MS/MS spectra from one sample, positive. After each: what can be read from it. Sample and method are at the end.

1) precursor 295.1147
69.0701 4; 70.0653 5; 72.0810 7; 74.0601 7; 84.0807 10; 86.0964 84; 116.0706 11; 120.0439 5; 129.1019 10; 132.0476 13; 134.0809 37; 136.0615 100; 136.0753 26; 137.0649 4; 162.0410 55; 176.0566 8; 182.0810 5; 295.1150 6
C11H15N6O4+; most likely C11H14N6O4 as [M+H]+. No structure assigned. Estimated probability 0.93. Retention 1.7 min.
Chance of each structure for C11H14N6O4 [M+H]+: 0.21 COC(=O)C(NC(=O)Nc1ncnc2nc[nH]c12)C(C)O (in silico) | 0.79 none of these
Assigned peaks: 70.0653: C4H8N+ | 72.0810: C4H10N+ | 74.0601: C3H8NO+ | 84.0807: C5H10N+ | 86.0964: C5H12N+ | 116.0706: C5H10NO2+ | 120.0439: C7H6NO+ | 134.0809: C5H12NO3+ | 136.0615: C5H6N5+ | 136.0753: C8H10NO+ | 162.0410: C6H4N5O+ | 176.0566: C7H6N5O+ | 295.1150: precursor

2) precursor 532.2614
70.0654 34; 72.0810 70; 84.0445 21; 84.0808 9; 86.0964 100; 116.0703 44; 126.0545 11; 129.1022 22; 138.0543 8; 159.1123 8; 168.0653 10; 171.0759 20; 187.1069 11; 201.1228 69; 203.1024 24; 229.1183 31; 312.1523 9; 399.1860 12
C22H38N5O10+; most likely C22H37N5O10 as [M+H]+. No structure assigned. Estimated probability 0.95. Retention 1.7 min.
Assigned peaks: 70.0654: C4H8N+ | 72.0810: C4H10N+ | 84.0445: C4H6NO+ | 84.0808: C5H10N+ | 86.0964: C5H12N+ | 116.0703: C5H10NO2+ | 126.0545: C6H8NO2+ | 129.1022: C6H13N2O+ | 138.0543: C7H8NO2+ | 159.1123: C7H15N2O2+ | 168.0653: C8H10NO3+ | 171.0759: C7H11N2O3+ | 187.1069: C8H15N2O3+ | 201.1228: C9H17N2O3+ | 203.1024: C8H15N2O4+ | 229.1183: C10H17N2O4+ | 312.1523: C9H22N5O7+ | 399.1860: C17H27N4O7+

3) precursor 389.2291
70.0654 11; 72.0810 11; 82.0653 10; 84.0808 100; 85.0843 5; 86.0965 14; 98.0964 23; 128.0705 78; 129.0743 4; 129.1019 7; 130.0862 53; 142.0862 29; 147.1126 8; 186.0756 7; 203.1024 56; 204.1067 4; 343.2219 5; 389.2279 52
C18H33N2O7+; most likely C18H32N2O7 as [M+H]+. No structure assigned. Likely class: Carboxylic acids and derivatives. Estimated probability 0.95. Retention 1.7 min.
Assigned peaks: 70.0654: C4H8N+ | 72.0810: C4H10N+ | 82.0653: C5H8N+ | 84.0808: C5H10N+ | 86.0965: C5H12N+ | 98.0964: C6H12N+ | 128.0705: C6H10NO2+ | 129.1019: C6H13N2O+ | 130.0862: C6H12NO2+ | 142.0862: C7H12NO2+ | 147.1126: C6H15N2O2+ | 186.0756: C8H12NO4+ | 203.1024: C8H15N2O4+ | 343.2219: C17H31N2O5+ (CH2O2 lost) | 389.2279: precursor

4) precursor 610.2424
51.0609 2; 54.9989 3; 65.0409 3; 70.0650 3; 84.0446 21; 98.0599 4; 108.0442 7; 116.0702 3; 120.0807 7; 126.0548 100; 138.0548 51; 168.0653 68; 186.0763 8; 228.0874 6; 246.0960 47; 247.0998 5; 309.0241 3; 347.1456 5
Tentative: (DAG)(NAM)-A (C24H39N3O15, [M+H]+), CC(=O)NC1C(OC2C(CO)OC(O)C(NC(C)=O)C2OC(C)C(=O)NC(C)C(=O)O)OC(COC(C)=O)C(O)C1O, or a close isomer. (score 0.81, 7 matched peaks). Retention 1.6 min.
Assigned peaks: 84.0446: C4H6NO+ | 108.0442: C6H6NO+ | 126.0548: C6H8NO2+ | 138.0548: C7H8NO2+ | 168.0653: C8H10NO3+ | 228.0874: C10H14NO5+ | 246.0960: C10H16NO6+

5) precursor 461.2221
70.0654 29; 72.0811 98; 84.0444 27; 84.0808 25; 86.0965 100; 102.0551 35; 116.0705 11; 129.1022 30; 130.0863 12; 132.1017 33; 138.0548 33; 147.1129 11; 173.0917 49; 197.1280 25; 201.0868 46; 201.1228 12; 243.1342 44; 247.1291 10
C19H33N4O9+; most likely C19H32N4O9 as [M+H]+. No structure assigned. Likely class: Polypeptides. Estimated probability 0.93. Retention 1.5 min.
Assigned peaks: 70.0654: C4H8N+ | 72.0811: C4H10N+ | 84.0444: C4H6NO+ | 84.0808: C5H10N+ | 86.0965: C5H12N+ | 102.0551: C4H8NO2+ | 116.0705: C5H10NO2+ | 129.1022: C6H13N2O+ | 130.0863: C6H12NO2+ | 132.1017: C6H14NO2+ | 138.0548: C7H8NO2+ | 147.1129: C6H15N2O2+ | 173.0917: C7H13N2O3+ | 197.1280: C10H17N2O2+ | 201.0868: C8H13N2O4+ | 201.1228: C9H17N2O3+ | 243.1342: C11H19N2O4+ | 247.1291: C10H19N2O5+

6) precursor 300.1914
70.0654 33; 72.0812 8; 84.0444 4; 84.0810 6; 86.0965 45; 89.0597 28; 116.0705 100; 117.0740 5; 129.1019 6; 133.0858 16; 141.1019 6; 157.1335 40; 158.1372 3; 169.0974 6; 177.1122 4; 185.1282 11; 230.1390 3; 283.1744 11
C14H26N3O4+; most likely C14H25N3O4 as [M+H]+. No structure assigned. Likely class: Carboxylic acids and derivatives. Estimated probability 0.98. Retention 1.6 min.
Chance of each structure for C14H25N3O4 [M+H]+: 0.50 Ala-Ile-Pro, CCC(C)C(NC(=O)C(C)N)C(=O)N1CCCC1C(=O)O | 0.04 Ala-Leu-Pro, CC(C)CC(NC(=O)C(C)N)C(=O)N1CCCC1C(=O)O | 0.03 Leu-Ala-Pro, CC(C)CC(N)C(=O)NC(C)C(=O)N1CCCC1C(=O)O | 0.43 none of these
Assigned peaks: 70.0654: C4H8N+ | 72.0812: C4H10N+ | 84.0810: C5H10N+ | 86.0965: C5H12N+ | 116.0705: C5H10NO2+ | 129.1019: C6H13N2O+ | 141.1019: C7H13N2O+ | 157.1335: C8H17N2O+ | 169.0974: C8H13N2O2+ | 185.1282: C9H17N2O2+

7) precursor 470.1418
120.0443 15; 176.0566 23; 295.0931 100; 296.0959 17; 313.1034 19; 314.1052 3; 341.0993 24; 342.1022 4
C20H20N7O7+; most likely C20H19N7O7 as [M+H]+. No structure assigned. Likely class: Carboxylic acids and derivatives. Estimated probability 0.99. Retention 1.5 min.
Chance of each structure for C20H19N7O7 [M+H]+: 0.45 N=c1nc(O)c2nc(CN(C=O)c3ccc(C(=O)NC(CCC(=O)O)C(=O)O)cc3)cnc2[nH]1 | 0.55 none of these
Assigned peaks: 120.0443: C7H6NO+ | 176.0566: C7H6N5O+ | 341.0993: C15H13N6O4+

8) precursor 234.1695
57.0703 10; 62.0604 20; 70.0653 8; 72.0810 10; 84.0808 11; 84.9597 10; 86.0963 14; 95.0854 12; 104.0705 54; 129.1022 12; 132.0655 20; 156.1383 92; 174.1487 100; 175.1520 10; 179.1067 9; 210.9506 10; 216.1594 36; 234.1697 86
The ion is C11H24NO4+. Estimated probability 0.99. Retention 1.7 min.
Assigned peaks: 57.0703: C4H9+ | 62.0604: C2H8NO+ | 70.0653: C4H8N+ | 72.0810: C4H10N+ | 84.0808: C5H10N+ | 86.0963: C5H12N+ | 95.0854: C7H11+ | 104.0705: C4H10NO2+ | 132.0655: C5H10NO3+ | 156.1383: C9H18NO+ (C2H6O3 lost) | 174.1487: C9H20NO2+ (C2H4O2 lost) | 216.1594: C11H22NO3+ (H2O lost) | 234.1697: precursor

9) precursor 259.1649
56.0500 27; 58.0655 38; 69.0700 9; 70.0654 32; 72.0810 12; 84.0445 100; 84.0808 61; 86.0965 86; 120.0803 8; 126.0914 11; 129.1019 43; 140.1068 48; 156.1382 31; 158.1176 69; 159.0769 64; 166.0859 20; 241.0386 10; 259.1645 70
Ion formula probably C12H23N2O4+. Estimated probability 0.70. Retention 1.7 min.
Assigned peaks: 56.0500: C3H6N+ | 58.0655: C3H8N+ | 69.0700: C5H9+ | 70.0654: C4H8N+ | 72.0810: C4H10N+ | 84.0445: C4H6NO+ | 84.0808: C5H10N+ | 86.0965: C5H12N+ | 120.0803: C8H10N+ | 126.0914: C7H12NO+ | 129.1019: C6H13N2O+ | 140.1068: C8H14NO+ | 156.1382: C9H18NO+ | 158.1176: C8H16NO2+ | 159.0769: C6H11N2O3+ | 166.0859: C9H12NO2+ (C3H11NO2 lost) | 259.1645: precursor

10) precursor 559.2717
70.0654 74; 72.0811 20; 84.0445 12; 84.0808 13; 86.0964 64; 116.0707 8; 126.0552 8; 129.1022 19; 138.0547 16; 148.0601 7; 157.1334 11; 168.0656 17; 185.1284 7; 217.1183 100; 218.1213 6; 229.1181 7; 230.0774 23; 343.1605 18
C23H39N6O10+; most likely C23H38N6O10 as [M+H]+. No structure assigned. Estimated probability 0.96. Retention 1.7 min.
Assigned peaks: 70.0654: C4H8N+ | 72.0811: C4H10N+ | 84.0445: C4H6NO+ | 84.0808: C5H10N+ | 86.0964: C5H12N+ | 116.0707: C5H10NO2+ | 126.0552: C6H8NO2+ | 129.1022: C6H13N2O+ | 138.0547: C7H8NO2+ | 148.0601: C5H10NO4+ | 157.1334: C8H17N2O+ | 168.0656: C8H10NO3+ | 185.1284: C9H17N2O2+ | 230.0774: C8H12N3O5+

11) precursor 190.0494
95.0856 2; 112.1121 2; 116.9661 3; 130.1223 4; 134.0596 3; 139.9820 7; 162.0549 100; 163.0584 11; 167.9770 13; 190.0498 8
The ion is C10H8NO3+. May be an in-source fragment. Estimated probability 1.00. Retention 1.7 min.
Assigned peaks: 162.0549: C9H8NO2+ (CO lost) | 190.0498: precursor

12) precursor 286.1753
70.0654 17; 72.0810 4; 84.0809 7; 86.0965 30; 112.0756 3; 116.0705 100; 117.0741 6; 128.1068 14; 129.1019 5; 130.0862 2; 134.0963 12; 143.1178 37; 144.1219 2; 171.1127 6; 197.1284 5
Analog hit: Valylproline | CC(C)C(N)C(=O)N1CCCC1C(=O)O | [M+H]+ | delta +71.0371 | +C3H5NO. So [M+H]+ of C13H23N3O4. Reads as an alanine-size residue added. The formula is firmer than the structure. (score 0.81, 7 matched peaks). Retention 1.7 min.
Assigned peaks: 70.0654: C4H8N+ | 72.0810: C4H10N+ | 84.0809: C5H10N+ | 86.0965: C5H12N+ | 116.0705: C5H10NO2+ | 129.1019: C6H13N2O+ | 130.0862: C6H12NO2+ | 143.1178: C7H15N2O+

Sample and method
Organism: Mus musculus
Instrument: Q Exactive
Study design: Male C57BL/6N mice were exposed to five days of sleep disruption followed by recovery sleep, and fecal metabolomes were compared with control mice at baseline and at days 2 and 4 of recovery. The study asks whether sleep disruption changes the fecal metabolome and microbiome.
Strain: C57BL/6N
Method: C18 UHPLC, Q Exactive, positive mode
Material: feces
Data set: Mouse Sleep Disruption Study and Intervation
